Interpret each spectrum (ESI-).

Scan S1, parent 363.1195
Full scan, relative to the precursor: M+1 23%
'61.988': 12
'82.030': 24 [C4H4NO-]
'136.041': 15 [C7H6NO2-]
'164.036': 33 [C8H6NO3-]
'168.989': 9
'194.046': 21 [C9H8NO4-]
'196.062': 22 [C9H10NO4-]
'202.079': 60
'203.083': 9
'227.057': 9
'287.104': 100 [C15H15N2O4- loss of C2H4O3]
'318.982': 13
'331.094': 55 [C16H15N2O6- loss of CH4O]
'363.118': 13 [C17H19N2O7- (precursor)]
Call: Ion formula C17H19N2O7-; adduct and structure open. Retention 0.4 min. Energy setting: 40.

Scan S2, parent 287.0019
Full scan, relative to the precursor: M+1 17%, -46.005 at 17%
'59.014': 4
'68.996': 56 [CH2NaO2-]
'112.986': 100 [C2H2NaO4-]
'181.014': 3
'202.079': 89
'202.103': 3
'203.083': 16
'227.053': 7
Call: Ion formula C8H8NaO10-; adduct and structure open. This ion alone may not settle the call. Retention 1.3 min. Energy setting: 40.

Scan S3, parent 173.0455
'41.003': 11 [C2HO-]
'55.019': 17 [C3H3O-]
'57.035': 12 [C3H5O-]
'59.014': 19 [C2H3O2-]
'71.014': 83 [C3H3O2-]
'99.009': 30 [C4H3O3- loss of C3H6O2]
'111.045': 100 [C6H7O2- loss of CH2O3]
'112.988': 32 [C4HO4- loss of C3H8O]
'117.019': 15 [C4H5O4- loss of C3H4O]
'124.989': 20
'142.999': 50 [C5H3O5- loss of C2H6]
'154.947': 13
'173.046': 33 [C7H9O5- (precursor)]
Call: Ion formula C7H9O5-; adduct and structure open. Retention 0.6 min. Energy setting: 40.

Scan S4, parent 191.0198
'57.035': 12 [C3H5O-]
'59.028': 8
'85.030': 46 [C4H5O2-]
'87.009': 43 [C3H3O3-]
'102.949': 36
'111.009': 100 [C5H3O3- loss of CH4O4]
'146.939': 21
'191.021': 40 [C6H7O7- (precursor)]
Call: Putatively Citric acid (C6H8O7, [M-H]-): O=C(O)CC(O)(CC(=O)O)C(=O)O. Retention 0.5 min. Energy setting: 40.

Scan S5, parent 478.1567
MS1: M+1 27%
'61.988': 100
'138.056': 16 [C7H8NO2-]
'202.079': 45
'203.083': 6
'432.151': 12 [C18H26NO11- loss of CH2O2]
Call: The ion is best explained as C19H28NO13-. Retention 1.2 min. Energy setting: 40.

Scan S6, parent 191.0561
'45.934': 4
'58.959': 7
'85.030': 25 [C4H5O2-]
'87.009': 22 [C3H3O3-]
'93.034': 5 [C6H5O- loss of CH6O5]
'98.091': 5
'102.949': 33
'111.009': 38 [C5H3O3- loss of C2H8O3]
'146.939': 15
'159.858': 5
'191.056': 100 [C7H11O6- (precursor)]
Call: Ion formula C7H11O6-; adduct and structure open. Retention 0.1 min. Energy setting: 40.

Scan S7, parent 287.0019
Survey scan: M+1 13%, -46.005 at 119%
'68.996': 52 [CH2NaO2-]
'88.040': 5
'112.986': 100 [C2H2NaO4-]
'116.929': 3
'202.079': 66
'203.083': 10
'219.107': 8
Call: Ion formula C8H8NaO10-; adduct and structure open. This ion alone may not settle the call. Retention 0.8 min. Energy setting: 40.

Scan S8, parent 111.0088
'55.019': 61 [C3H3O- loss of C2O2]
'83.014': 100 [C4H3O2- loss of CO]
'111.009': 73 [C5H3O3- (precursor)]
Call: Likely formula C5H4O3 ([M-H]-, ion C5H3O3-). Retention 1.2 min. Energy setting: 40.
Chance of each structure for C5H4O3 [M-H]-: 3-hydroxy-2H-pyran-2-one, O=c1occcc1O: 0.13; 2-hydroxyfuran-3-carbaldehyde, O=Cc1ccoc1O: 0.06; 5-hydroxyfuran-2-carbaldehyde, O=Cc1ccc(O)o1: 0.06; 3-hydroxyfuran-2-carbaldehyde, O=Cc1occc1O: 0.04; 5-hydroxycyclopent-3-ene-1,2-dione, O=C1C=CC(O)C1=O (in silico): 0.04; other: 0.67

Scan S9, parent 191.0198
'57.035': 14 [C3H5O-]
'58.959': 16
'85.030': 57 [C4H5O2-]
'87.009': 50 [C3H3O3-]
'87.045': 13
'99.007': 11
'100.934': 12
'102.948': 52
'111.009': 100 [C5H3O3- loss of CH4O4]
'129.020': 16 [C5H5O4- loss of CH2O3]
'131.036': 12
'146.938': 17
'191.020': 41 [C6H7O7- (precursor)]
Call: Citric acid, C6H8O7, [M-H]-, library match (level 2). SMILES O=C(O)CC(O)(CC(=O)O)C(=O)O. Retention 0.6 min. Energy setting: 40.

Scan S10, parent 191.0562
'57.035': 17 [C3H5O-]
'59.014': 11 [C2H3O2-]
'67.019': 6 [C4H3O-]
'71.014': 18 [C3H3O2-]
'85.030': 36 [C4H5O2-]
'87.009': 23 [C3H3O3-]
'99.009': 32 [C4H3O3- loss of C3H8O3]
'102.949': 19
'111.009': 33 [C5H3O3- loss of C2H8O3]
'112.988': 16 [C4HO4- loss of C3H10O2]
'116.929': 6
'129.019': 37 [C5H5O4- loss of C2H6O2]
'146.939': 10
'191.056': 100 [C7H11O6- (precursor)]
Call: Ion formula C7H11O6-; adduct and structure open. Retention 0.8 min. Energy setting: 40.

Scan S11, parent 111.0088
'49.901': 8
'55.019': 54 [C3H3O- loss of C2O2]
'66.944': 12
'83.014': 100 [C4H3O2- loss of CO]
'111.009': 45 [C5H3O3- (precursor)]
Call: Likely formula C5H4O3 ([M-H]-, ion C5H3O3-). Retention 1.4 min. Energy setting: 40.
Chance of each structure for C5H4O3 [M-H]-: 3-hydroxy-2H-pyran-2-one, O=c1occcc1O: 0.13; 2-hydroxyfuran-3-carbaldehyde, O=Cc1ccoc1O: 0.06; 5-hydroxyfuran-2-carbaldehyde, O=Cc1ccc(O)o1: 0.06; 3-hydroxyfuran-2-carbaldehyde, O=Cc1occc1O: 0.04; 5-hydroxycyclopent-3-ene-1,2-dione, O=C1C=CC(O)C1=O (in silico): 0.04; other: 0.67

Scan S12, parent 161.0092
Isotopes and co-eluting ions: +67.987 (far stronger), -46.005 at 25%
'44.998': 6 [CHO2-]
'45.900': 5
'58.014': 4
'59.014': 36 [C2H3O2-]
'67.065': 6
'71.014': 23 [C3H3O2- loss of C2H2O4]
'87.009': 100 [C3H3O3- loss of C2H2O3]
'89.024': 8 [C3H5O3- loss of C2O3]
'99.045': 9
'99.926': 55
'116.929': 16
'117.056': 7
'149.865': 6
Call: Ion formula C5H5O6-; adduct and structure open. This ion alone may not settle the call. Retention 1.3 min. Energy setting: 40.

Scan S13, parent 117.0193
'73.029': 100 [C3H5O2- loss of CO2]
'89.024': 6 [C3H5O3- loss of CO]
'99.008': 4
'99.926': 54
'107.049': 3
'117.020': 24 [C4H5O4- (precursor)]
Call: Ion formula C4H5O4-; adduct and structure open. Retention 0.8 min. Energy setting: 40.

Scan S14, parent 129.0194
'44.998': 100 [CHO2- loss of C4H4O2]
'48.062': 6
'55.019': 8 [C3H3O- loss of C2H2O3]
'57.035': 49 [C3H5O- loss of C2O3]
'64.998': 5
'67.019': 26 [C4H3O- loss of CH2O3]
'84.939': 27
'85.030': 22 [C4H5O2- loss of CO2]
'85.049': 5
'129.020': 12 [C5H5O4- (precursor)]
Call: Ion formula C5H5O4-; adduct and structure open. Retention 1.2 min. Energy setting: 40.

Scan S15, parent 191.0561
'57.035': 8 [C3H5O-]
'59.014': 6 [C2H3O2-]
'67.019': 5 [C4H3O-]
'77.040': 3 [C6H5-]
'85.029': 30 [C4H5O2-]
'87.009': 34 [C3H3O3-]
'100.934': 21
'102.949': 4
'111.009': 63 [C5H3O3- loss of C2H8O3]
'126.906': 4
'129.020': 6 [C5H5O4- loss of C2H6O2]
'137.906': 4
'191.056': 100 [C7H11O6- (precursor)]
Call: Ion formula C7H11O6-; adduct and structure open. Retention 0.4 min. Energy setting: 40.

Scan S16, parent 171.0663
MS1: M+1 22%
'40.987': 10
'105.141': 9
'127.076': 58 [C7H11O2- loss of CO2]
'133.174': 10
'133.881': 10
'171.066': 100 [C8H11O4- (precursor)]
Call: Likely formula C8H12O4 ([M-H]-, ion C8H11O4-). Retention 0.5 min. Energy setting: 40.
Chance of each structure for C8H12O4 [M-H]-: 1,4-Cyclohexanedicarboxylic acid, O=C(O)C1CCC(C(=O)O)CC1: 0.34; other: 0.66

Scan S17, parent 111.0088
'55.019': 44 [C3H3O- loss of C2O2]
'59.014': 22
'83.014': 100 [C4H3O2- loss of CO]
'111.009': 88 [C5H3O3- (precursor)]
Call: Likely formula C5H4O3 ([M-H]-, ion C5H3O3-). Retention 1.3 min. Energy setting: 40.
Chance of each structure for C5H4O3 [M-H]-: 3-hydroxy-2H-pyran-2-one, O=c1occcc1O: 0.13; 2-hydroxyfuran-3-carbaldehyde, O=Cc1ccoc1O: 0.06; 5-hydroxyfuran-2-carbaldehyde, O=Cc1ccc(O)o1: 0.06; 3-hydroxyfuran-2-carbaldehyde, O=Cc1occc1O: 0.04; 5-hydroxycyclopent-3-ene-1,2-dione, O=C1C=CC(O)C1=O (in silico): 0.04; other: 0.67

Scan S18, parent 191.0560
'51.003': 6
'85.030': 30 [C4H5O2-]
'87.009': 24 [C3H3O3-]
'102.949': 30
'111.009': 55 [C5H3O3- loss of C2H8O3]
'129.019': 9 [C5H5O4- loss of C2H6O2]
'146.939': 25
'159.178': 7
'191.056': 100 [C7H11O6- (precursor)]
Call: Ion formula C7H11O6-; adduct and structure open. Retention 0.3 min. Energy setting: 40.

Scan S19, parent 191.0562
'57.035': 9 [C3H5O-]
'58.959': 11
'69.035': 11 [C4H5O-]
'71.014': 11 [C3H3O2-]
'85.029': 37 [C4H5O2-]
'87.009': 29 [C3H3O3-]
'99.009': 9 [C4H3O3- loss of C3H8O3]
'102.949': 35
'111.009': 41 [C5H3O3- loss of C2H8O3]
'116.929': 9
'129.020': 23 [C5H5O4- loss of C2H6O2]
'146.939': 16
'159.019': 19
'191.056': 100 [C7H11O6- (precursor)]
Call: Ion formula C7H11O6-; adduct and structure open. Retention 0.7 min. Energy setting: 40.

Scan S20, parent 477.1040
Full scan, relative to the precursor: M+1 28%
'53.012': 5
'202.079': 45
'203.083': 7
'242.022': 4
'243.030': 27 [C13H7O5-]
'257.046': 10 [C14H9O5-]
'270.017': 5
'271.025': 27
'285.041': 14 [C15H9O6-]
'299.020': 8
'300.029': 4
'314.043': 45 [C16H10O7-•]
'315.052': 7 [C16H11O7-]
'477.104': 100 [C22H21O12- (precursor)]
Call: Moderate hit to Isorhamnetin-3-O-glucoside, COc1cc(-c2oc3cc(O)cc(O)c3c(=O)c2OC2OC(CO)C(O)C(O)C2O)ccc1O; C22H22O12 as [M-H]-. The formula is firmer than the structure. Retention 0.7 min. Energy setting: 40.

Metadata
Acquired on: Thermo Orbitrap Exploris 240
Sample: run type: pooled QC; chromatography: HILIC; Acquity BEH (50 mm length × 2.1 mm i.d. 1.7 µm particle size); treatment factor: No Treatment; material: Plant
Study: Untargeted analysis of Gastrolobium bilobum
